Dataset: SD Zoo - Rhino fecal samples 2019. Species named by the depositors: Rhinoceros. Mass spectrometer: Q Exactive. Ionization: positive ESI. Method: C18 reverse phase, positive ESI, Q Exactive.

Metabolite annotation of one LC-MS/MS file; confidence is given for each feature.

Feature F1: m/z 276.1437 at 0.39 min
{"peaks": [[55.0547,5.5,"C4H7+"],[83.0493,5.9,"C5H7O+"],[84.0445,8.7,"C4H6NO+"],[84.0810,11.0,"C5H10N+"],[86.0601,4.0,"C4H8NO+"],[86.0966,8.6,"C5H12N+"],[87.0441,3.8,"C4H7O2+"],[98.0601,8.2,"C5H8NO+"],[98.0964,3.9,"C6H12N+"],[99.0439,3.9,"C5H7O2+"],[100.0756,9.9,"C5H10NO+"],[101.0597,17.4,"C5H9O2+"],[113.0596,4.7,"C6H9O2+"],[116.0707,4.9,"C5H10NO2+"],[118.0862,6.7,"C5H12NO2+"],[126.0551,12.1,"C6H8NO2+"],[128.0705,4.4,"C6H10NO2+"],[130.0863,7.7,"C6H12NO2+"],[138.0550,29.1,"C7H8NO2+"],[138.0912,29.4,"C8H12NO+"],[142.0858,4.9,"C7H12NO2+"],[144.0659,7.4,"C6H10NO3+"],[144.1022,7.9,"C7H14NO2+"],[160.0965,11.3,"C7H14NO3+"],[168.0655,6.2],[180.1021,11.1,"C10H14NO2+ loss of C2H8O4"],[212.1278,4.3,"C11H18NO3+ loss of CH2O2 + H2O"],[216.1232,79.0,"C10H18NO4+ loss of C2H4O2"],[217.1264,5.0],[218.1400,4.8],[230.1026,4.4,"C10H16NO5+ loss of C2H6O"],[230.1385,10.5,"C11H20NO4+ loss of CH2O2"],[240.1236,6.8,"C12H18NO4+ loss of 2 H2O"],[258.1067,5.8],[258.1325,27.1],[276.1446,100.0,"C12H22NO6+ (precursor)"]]}
Result: The ion is C12H22NO6+.

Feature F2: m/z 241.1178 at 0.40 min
{"peaks": [[55.0547,13.0,"C4H7+"],[70.0653,6.0,"C4H8N+"],[82.0651,5.7,"C5H8N+"],[83.0493,4.1,"C5H7O+"],[84.0807,5.8,"C5H10N+"],[86.0599,3.3,"C4H8NO+"],[87.0439,7.4,"C4H7O2+"],[96.0442,3.3,"C5H6NO+"],[100.0756,3.6,"C5H10NO+"],[101.0598,28.0,"C5H9O2+"],[118.0861,3.4,"C5H12NO2+"],[124.0393,17.4,"C6H6NO2+"],[124.0759,11.6,"C7H10NO+"],[126.0546,4.8,"C6H8NO2+"],[126.0910,3.4,"C7H12NO+"],[128.0702,4.3,"C6H10NO2+"],[134.0597,4.8,"C8H8NO+"],[137.0706,3.7,"C7H9N2O+"],[140.0704,6.4,"C7H10NO2+"],[141.0655,7.7,"C6H9N2O2+"],[142.0501,8.1,"C6H8NO3+ loss of C5H9NO"],[150.0546,4.2,"C8H8NO2+ loss of C3H9NO2"],[152.0706,20.9,"C8H10NO2+ loss of C3H7NO2"],[154.0861,3.6,"C8H12NO2+ loss of C3H5NO2"],[155.0816,12.8,"C7H11N2O2+ loss of C4H6O2"],[157.0606,3.2,"C6H9N2O3+ loss of C5H8O"],[167.0698,4.2,"C9H11O3+ loss of C2H6N2O"],[178.0850,3.2],[182.0397,17.8],[194.0809,4.6,"C10H12NO3+ loss of CH5NO"],[195.1125,8.5,"C10H15N2O2+ loss of CH2O2"],[196.1101,11.3],[198.0763,3.3,"C9H12NO4+ loss of C2H5N"],[223.1078,8.5,"C11H15N2O3+ loss of H2O"],[224.0894,16.6],[241.1181,100.0,"C11H17N2O4+ (precursor)"]]}
Result: The ion is C11H17N2O4+.

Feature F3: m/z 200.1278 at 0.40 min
{"peaks": [[70.0655,17.8,"C4H8N+"],[72.0810,7.8,"C4H10N+"],[82.0652,5.3,"C5H8N+"],[83.0491,4.8,"C5H7O+"],[84.0808,11.7,"C5H10N+"],[86.0601,6.6,"C4H8NO+"],[86.0963,8.6,"C5H12N+"],[87.0441,9.9,"C4H7O2+"],[94.0652,4.4,"C6H8N+"],[98.0962,4.8,"C6H12N+"],[100.0758,5.1,"C5H10NO+"],[110.0599,5.4,"C6H8NO+ loss of C4H10O2"],[112.0755,5.7,"C6H10NO+ loss of C4H8O2"],[114.0660,8.0],[116.0705,9.6,"C5H10NO2+ loss of C5H8O"],[126.0548,4.5,"C6H8NO2+ loss of C4H10O"],[128.0709,12.5,"C6H10NO2+ loss of C4H8O"],[135.0552,7.6],[136.0756,5.9,"C8H10NO+ loss of C2H8O2"],[138.0910,6.1,"C8H12NO+ loss of C2H6O2"],[140.0703,7.8,"C7H10NO2+ loss of C3H8O"],[140.1066,10.5,"C8H14NO+ loss of C2H4O2"],[142.0859,8.6,"C7H12NO2+ loss of C3H6O"],[142.1228,5.2,"C8H16NO+ loss of C2H2O2"],[153.0653,7.5],[154.0492,5.4],[154.0860,22.0,"C8H12NO2+ loss of C2H6O"],[154.0973,15.5],[154.1226,25.6,"C9H16NO+ loss of CH2O2"],[164.0702,4.6],[181.0955,10.1],[182.0455,18.4],[182.0781,12.7],[182.0944,11.9,"C10H14O3+•"],[182.1164,18.6],[200.1277,100.0,"C10H18NO3+ (precursor)"]]}
Result: The ion is C10H18NO3+.
